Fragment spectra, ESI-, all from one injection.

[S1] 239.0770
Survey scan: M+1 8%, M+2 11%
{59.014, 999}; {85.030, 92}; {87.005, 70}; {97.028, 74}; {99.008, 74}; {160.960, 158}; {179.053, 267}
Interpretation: The ion is C8H15O8-. Class: Organooxygen compounds. It comes off at 380 s. Collision energy 30.
Fragment ions: 99.008 C4H3O3- (loss of C4H12O5) | 97.028 C5H5O2- (loss of C3H10O6) | 85.030 C4H5O2- (loss of C4H10O6) | 59.014 C2H3O2- (loss of C6H12O6)

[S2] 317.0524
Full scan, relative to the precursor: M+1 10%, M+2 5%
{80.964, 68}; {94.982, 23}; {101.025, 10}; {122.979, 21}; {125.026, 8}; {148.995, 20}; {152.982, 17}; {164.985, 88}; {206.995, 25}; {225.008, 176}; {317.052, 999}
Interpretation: C9H17O10S-; most likely C9H18O10S as [M-H]-. No structure assigned. It comes off at 353 s. Collision energy 30.
Fragment ions: 317.052 C9H17O10S- (precursor) | 225.008 C6H9O7S- (loss of C3H8O3) | 206.995 C6H7O6S- (loss of C3H10O4) | 164.985 C4H5O5S- (loss of C5H12O5) | 101.025 C4H5O3- | 94.982 CH3O3S- | 80.964 HO3S-
Ranked candidates for C9H18O10S [M-H]-: O=S(=O)(O)CC1OC(OCC(O)CO)C(O)C(O)C1O, p=44% | O=S(=O)(O)CC1OC(OC(CO)CO)C(O)C(O)C1O, p=19% | something else, p=37%

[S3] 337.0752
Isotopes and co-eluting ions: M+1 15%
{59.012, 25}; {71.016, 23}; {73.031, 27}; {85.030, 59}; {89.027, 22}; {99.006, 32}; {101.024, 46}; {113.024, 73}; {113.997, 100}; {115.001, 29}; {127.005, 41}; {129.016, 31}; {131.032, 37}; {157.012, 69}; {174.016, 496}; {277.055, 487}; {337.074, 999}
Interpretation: [M-H]- of C12H18O11. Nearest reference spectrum ascorbyl glucoside, O=C1OC(C(O)CO)C(O)=C1OC1OC(CO)C(O)C(O)C1O; the fit is partial, so an isomer is as likely. (Fatty Acyls). It comes off at 347 s. Collision energy 30.
Fragment ions: 337.074 C12H17O11- (precursor) | 277.055 C10H13O9- (loss of C2H4O2) | 127.005 C5H3O4- | 113.024 C5H5O3- | 101.024 C4H5O3- | 85.030 C4H5O2- | 73.031 C3H5O2- | 59.012 C2H3O2-

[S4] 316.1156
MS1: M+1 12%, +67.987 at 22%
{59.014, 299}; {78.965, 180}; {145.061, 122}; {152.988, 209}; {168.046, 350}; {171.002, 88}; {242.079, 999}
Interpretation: [M+CH3COO]- of C8H20NO6P: Glycero-3-phosphocholine, C[N+](C)(C)CCOP(=O)([O-])OCC(O)CO. Class: Glycerophospholipids. It comes off at 376 s. Collision energy 30.
Fragment ions: 242.079 C7H17NO6P- (loss of C3H6O2) | 59.014 C2H3O2-
Ranked candidates for C8H20NO6P [M+CH3COO]-: Glycero-3-phosphocholine, C[N+](C)(C)CCOP(=O)([O-])OCC(O)CO, p=93% | something else, p=7%

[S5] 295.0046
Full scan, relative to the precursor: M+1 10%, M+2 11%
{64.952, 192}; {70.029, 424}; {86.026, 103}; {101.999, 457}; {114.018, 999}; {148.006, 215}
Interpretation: C8H11N2O6S2-; most likely C8H12N2O6S2 as [M-H]-. No structure assigned. It comes off at 347 s. Collision energy 30.
Fragment ions: 114.018 C4H4NO3- (loss of C4H7NO3S2) | 86.026 C3H4NO2- | 70.029 C3H4NO- | 64.952 HS2-
Ranked candidates for C8H12N2O6S2 [M-H]-: O=CNC(CSSCC(NC=O)C(=O)O)C(=O)O, p=48% | O=CNC(CSSCC(C=O)NC(=O)O)C(=O)O, p=12% | NC(CSSCC(C(=O)O)N(C=O)C=O)C(=O)O, p=6% | something else, p=34%

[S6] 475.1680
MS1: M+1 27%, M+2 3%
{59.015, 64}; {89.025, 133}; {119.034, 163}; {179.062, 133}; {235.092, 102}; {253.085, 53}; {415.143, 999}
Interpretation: C17H31O15-; most likely C15H28O13 as [M+CH3COO]-. No structure assigned. It comes off at 417 s. Collision energy 30.
Fragment ions: 415.143 C15H27O13- (loss of C2H4O2) | 253.085 C16H13O3- | 119.034 C4H7O4- | 89.025 C3H5O3- | 59.015 C2H3O2-
Ranked candidates for C15H28O13 [M+CH3COO]-: OCC1OC(OCC(O)COC2OC(CO)C(O)C(O)C2O)C(O)C(O)C1O, p=8% | OCC(O)C(O)C1OC(CO)C(OC2OC(CO)C(O)C(O)C2O)C(O)C1O, p=3% | something else, p=89%

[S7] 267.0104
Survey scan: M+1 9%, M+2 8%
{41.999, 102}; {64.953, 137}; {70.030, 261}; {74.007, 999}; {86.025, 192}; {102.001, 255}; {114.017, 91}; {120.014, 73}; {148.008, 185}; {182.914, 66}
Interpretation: C7H11N2O5S2-; most likely C7H12N2O5S2 as [M-H]-. No structure assigned. Class: Carboxylic acids and derivatives. It comes off at 378 s. Collision energy 30.
Fragment ions: 148.008 C4H6NO3S- (loss of C3H5NO2S) | 120.014 C3H6NO2S- (loss of C4H5NO3S) | 102.001 C3H4NOS- (loss of C4H7NO4S) | 86.025 C3H4NO2- (loss of C4H7NO3S2) | 74.007 C2H4NS- (loss of C5H7NO5S) | 70.030 C3H4NO- (loss of C4H7NO4S2) | 64.953 HS2- | 41.999 CNO-
Ranked candidates for C7H12N2O5S2 [M-H]-: NC(CSSCC(NC=O)C(=O)O)C(=O)O (in silico), p=14% | NC(CSSCC(N)(C=O)C(=O)O)C(=O)O, p=5% | NC(CSSC(C=O)C(N)C(=O)O)C(=O)O, p=4% | something else, p=77%

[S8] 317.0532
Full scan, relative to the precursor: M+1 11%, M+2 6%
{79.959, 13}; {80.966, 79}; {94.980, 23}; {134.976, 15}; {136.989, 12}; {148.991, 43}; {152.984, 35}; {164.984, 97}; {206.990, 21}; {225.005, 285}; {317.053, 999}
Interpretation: C9H17O10S-; most likely C9H18O10S as [M-H]-. No structure assigned. It comes off at 348 s. Collision energy 30.
Fragment ions: 317.053 C9H17O10S- (precursor) | 225.005 C6H9O7S- (loss of C3H8O3) | 148.991 C4H5O4S- (loss of C5H12O6) | 134.976 C3H3O4S- (loss of C6H14O6) | 94.980 CH3O3S- | 80.966 HO3S-
Ranked candidates for C9H18O10S [M-H]-: O=S(=O)(O)CC1OC(OCC(O)CO)C(O)C(O)C1O, p=44% | O=S(=O)(O)CC1OC(OC(CO)CO)C(O)C(O)C1O, p=19% | something else, p=37%

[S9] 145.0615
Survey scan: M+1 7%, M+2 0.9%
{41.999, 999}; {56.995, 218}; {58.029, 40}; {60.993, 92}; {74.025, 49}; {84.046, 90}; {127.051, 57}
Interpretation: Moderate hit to Glutamine, N=C(O)CCC(N)C(=O)O; C5H10N2O3 as [M-H]-. The formula is firmer than the structure. (Carboxylic acids and derivatives). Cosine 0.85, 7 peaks. It comes off at 371 s. Collision energy 30.
Fragment ions: 127.051 C5H7N2O2- (loss of H2O) | 84.046 C4H6NO- (loss of CH3NO2) | 74.025 C2H4NO2- (loss of C3H5NO) | 58.029 C2H4NO- (loss of C3H5NO2) | 41.999 CNO- (loss of C4H9NO2)

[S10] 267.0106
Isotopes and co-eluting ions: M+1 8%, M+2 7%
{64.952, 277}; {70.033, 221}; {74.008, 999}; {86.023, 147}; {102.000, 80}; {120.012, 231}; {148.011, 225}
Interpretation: C7H11N2O5S2-; most likely C7H12N2O5S2 as [M-H]-. No structure assigned. It comes off at 375 s. Collision energy 30.
Fragment ions: 120.012 C3H6NO2S- (loss of C4H5NO3S) | 86.023 C3H4NO2- (loss of C4H7NO3S2) | 74.008 C2H4NS- (loss of C5H7NO5S) | 64.952 HS2-
Ranked candidates for C7H12N2O5S2 [M-H]-: NC(CSSCC(NC=O)C(=O)O)C(=O)O (in silico), p=17% | NC(CSSCC(N)(C=O)C(=O)O)C(=O)O, p=5% | NC(CSSC(C=O)C(N)C(=O)O)C(=O)O, p=4% | something else, p=74%

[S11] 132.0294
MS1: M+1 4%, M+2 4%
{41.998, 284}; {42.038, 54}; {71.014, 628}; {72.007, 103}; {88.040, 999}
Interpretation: The ion is C4H6NO4-. Class: Carboxylic acids and derivatives. It comes off at 387 s. Collision energy 30.
Fragment ions: 88.040 C3H6NO2- (loss of CO2) | 72.007 C2H2NO2- (loss of C2H4O2) | 71.014 C3H3O2- (loss of CH3NO2) | 41.998 CNO- (loss of C3H6O3)

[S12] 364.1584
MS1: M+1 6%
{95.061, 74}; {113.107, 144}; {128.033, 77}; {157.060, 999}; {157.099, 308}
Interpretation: Not annotated. It comes off at 345 s. Collision energy 30.

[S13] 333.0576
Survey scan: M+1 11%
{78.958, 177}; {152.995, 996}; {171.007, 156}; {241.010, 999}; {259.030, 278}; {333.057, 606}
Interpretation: C9H18O11P-; most likely C9H19O11P as [M-H]-. No structure assigned. Class: Glycerophospholipids. It comes off at 417 s. Collision energy 30.
Fragment ions: 333.057 C9H18O11P- (precursor) | 241.010 C6H10O8P- (loss of C3H8O3) | 171.007 C3H8O6P- (loss of C6H10O5) | 152.995 C3H6O5P- (loss of C6H12O6) | 78.958 O3P-
Ranked candidates for C9H19O11P [M-H]-: Glycerylphosphoinositol, O=P(O)(OCC(O)CO)OC1C(O)C(O)C(O)C(O)C1O, p=49% | O=P(O)(OCC(O)CO)OC1OC(CO)C(O)C(O)C1O, p=7% | O=P(O)(OC(CO)CO)OC1C(O)C(O)C(O)C(O)C1O (in silico), p=3% | something else, p=41%

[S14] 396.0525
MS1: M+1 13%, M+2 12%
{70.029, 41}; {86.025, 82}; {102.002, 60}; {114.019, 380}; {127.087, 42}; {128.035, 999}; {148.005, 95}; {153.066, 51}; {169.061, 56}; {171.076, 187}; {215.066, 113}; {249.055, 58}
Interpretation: C12H18N3O8S2-; most likely C12H19N3O8S2 as [M-H]-. No structure assigned. Class: Carboxylic acids and derivatives. It comes off at 425 s. Collision energy 30.
Fragment ions: 249.055 C8H13N2O5S- (loss of C4H5NO3S) | 171.076 C7H11N2O3- | 169.061 C7H9N2O3- | 153.066 C7H9N2O2- | 128.035 C5H6NO3- | 127.087 C6H11N2O- | 114.019 C4H4NO3- | 102.002 C3H4NOS- | 86.025 C3H4NO2- | 70.029 C3H4NO-
Ranked candidates for C12H19N3O8S2 [M-H]-: NC(CCC(=O)NC(CSSCC(NC=O)C(=O)O)C(=O)O)C(=O)O (in silico), p=16% | something else, p=84%

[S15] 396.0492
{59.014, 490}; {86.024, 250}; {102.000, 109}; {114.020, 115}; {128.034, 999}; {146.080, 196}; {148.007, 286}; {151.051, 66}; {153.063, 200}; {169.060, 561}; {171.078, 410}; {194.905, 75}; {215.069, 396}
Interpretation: C12H18N3O8S2-; most likely C12H19N3O8S2 as [M-H]-. No structure assigned. Class: Carboxylic acids and derivatives. It comes off at 430 s. Collision energy 30.
Fragment ions: 171.078 C7H11N2O3- | 169.060 C7H9N2O3- | 151.051 C7H7N2O2- | 148.007 C4H6NO3S- | 146.080 C6H12NO3- | 128.034 C5H6NO3- | 114.020 C4H4NO3- | 86.024 C3H4NO2- | 59.014 C2H3O2-
Ranked candidates for C12H19N3O8S2 [M-H]-: NC(CCC(=O)NC(CSSCC(NC=O)C(=O)O)C(=O)O)C(=O)O (in silico), p=16% | something else, p=84%

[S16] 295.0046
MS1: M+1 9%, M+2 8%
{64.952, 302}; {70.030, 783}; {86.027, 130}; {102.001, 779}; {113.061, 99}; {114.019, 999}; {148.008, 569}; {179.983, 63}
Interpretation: C8H11N2O6S2-; most likely C8H12N2O6S2 as [M-H]-. No structure assigned. Class: Carboxylic acids and derivatives. It comes off at 346 s. Collision energy 30.
Fragment ions: 148.008 C4H6NO3S- (loss of C4H5NO3S) | 114.019 C4H4NO3- (loss of C4H7NO3S2) | 113.061 C6H9O2- (loss of C2H2N2O4S2) | 102.001 C3H4NOS- (loss of C5H7NO5S) | 70.030 C3H4NO- | 64.952 HS2-
Ranked candidates for C8H12N2O6S2 [M-H]-: O=CNC(CSSCC(NC=O)C(=O)O)C(=O)O, p=48% | O=CNC(CSSCC(C=O)NC(=O)O)C(=O)O, p=12% | NC(CSSCC(C(=O)O)N(C=O)C=O)C(=O)O, p=6% | something else, p=34%

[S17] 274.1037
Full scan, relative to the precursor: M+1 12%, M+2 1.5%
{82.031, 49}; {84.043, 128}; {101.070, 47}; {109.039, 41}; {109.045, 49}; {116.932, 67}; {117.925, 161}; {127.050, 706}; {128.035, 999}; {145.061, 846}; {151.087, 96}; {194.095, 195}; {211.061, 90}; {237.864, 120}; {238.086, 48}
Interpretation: The ion is C10H16N3O6-. Class: Carboxylic acids and derivatives. It comes off at 417 s. Collision energy 30.
Fragment ions: 194.095 C9H12N3O2- (loss of CH4O4) | 151.087 C8H11N2O- (loss of C2H5NO5) | 145.061 C5H9N2O3- (loss of C5H7NO3) | 128.035 C5H6NO3- (loss of C5H10N2O3) | 127.050 C5H7N2O2- (loss of C5H9NO4) | 82.031 C4H4NO- (loss of C6H12N2O5)

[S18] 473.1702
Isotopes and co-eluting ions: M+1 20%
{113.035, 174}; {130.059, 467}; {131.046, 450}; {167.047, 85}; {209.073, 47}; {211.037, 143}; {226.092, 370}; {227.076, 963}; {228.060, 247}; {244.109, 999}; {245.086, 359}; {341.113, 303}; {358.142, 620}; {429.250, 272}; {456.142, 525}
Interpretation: C16H25N8O9-; most likely C16H26N8O9 as [M-H]-. No structure assigned. It comes off at 419 s. Collision energy 30.
Fragment ions: 244.109 C13H14N3O2- | 167.047 C7H7N2O3- | 131.046 C4H7N2O3- | 113.035 C4H5N2O2-
Ranked candidates for C16H26N8O9 [M-H]-: NCC(=O)NCC(=O)NC(CC(N)=O)C(=O)NC(CC(N)=O)C(=O)NC(CC(N)=O)C(=O)O, p=8% | NC(=O)CC(N)C(=O)NC(CC(N)=O)C(=O)NC(CC(N)=O)C(=O)NC(CC(N)=O)C(=O)O (in silico), p=6% | NC(=O)CC(N)C(=O)NCC(=O)NCC(=O)NC(CC(N)=O)C(=O)NC(CC(N)=O)C(=O)O, p=6% | NCC(=O)NCC(=O)NCC(=O)NCC(=O)NCC(=O)NCC(=O)NCC(=O)NCC(=O)O, p=5% | NCC(=O)NCC(=O)NCC(=O)NCC(=O)NC(CC(N)=O)C(=O)NC(CC(N)=O)C(=O)O, p=3% | something else, p=72%

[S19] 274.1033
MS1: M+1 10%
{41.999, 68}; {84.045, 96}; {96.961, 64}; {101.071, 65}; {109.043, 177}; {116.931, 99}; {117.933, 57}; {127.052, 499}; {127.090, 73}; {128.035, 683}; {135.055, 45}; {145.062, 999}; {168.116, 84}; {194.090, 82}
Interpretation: The ion is C10H16N3O6-. It comes off at 413 s. Collision energy 30.
Fragment ions: 145.062 C5H9N2O3- (loss of C5H7NO3) | 135.055 C7H7N2O- (loss of C3H9NO5) | 128.035 C5H6NO3- (loss of C5H10N2O3) | 127.052 C5H7N2O2- (loss of C5H9NO4) | 101.071 C4H9N2O- (loss of C6H7NO5) | 84.045 C4H6NO- (loss of C6H10N2O5) | 41.999 CNO-

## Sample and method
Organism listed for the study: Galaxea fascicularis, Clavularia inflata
Acquired on: ABI Sciex 6600 TripleTOF
Study design: Two symbiotic corals, the stony coral Galaxea fascicularis and the soft coral Clavularia inflata, were exposed to acute heat stress (33 °C for 72 h) or kept at 27 °C. Whole holobiont metabolomes were compared to identify lineage-specific thermal responses.
Treatment: control (27 °C)
Method: HILIC, negative mode
Time: 72 h
Material: whole coral holobiont
Sample: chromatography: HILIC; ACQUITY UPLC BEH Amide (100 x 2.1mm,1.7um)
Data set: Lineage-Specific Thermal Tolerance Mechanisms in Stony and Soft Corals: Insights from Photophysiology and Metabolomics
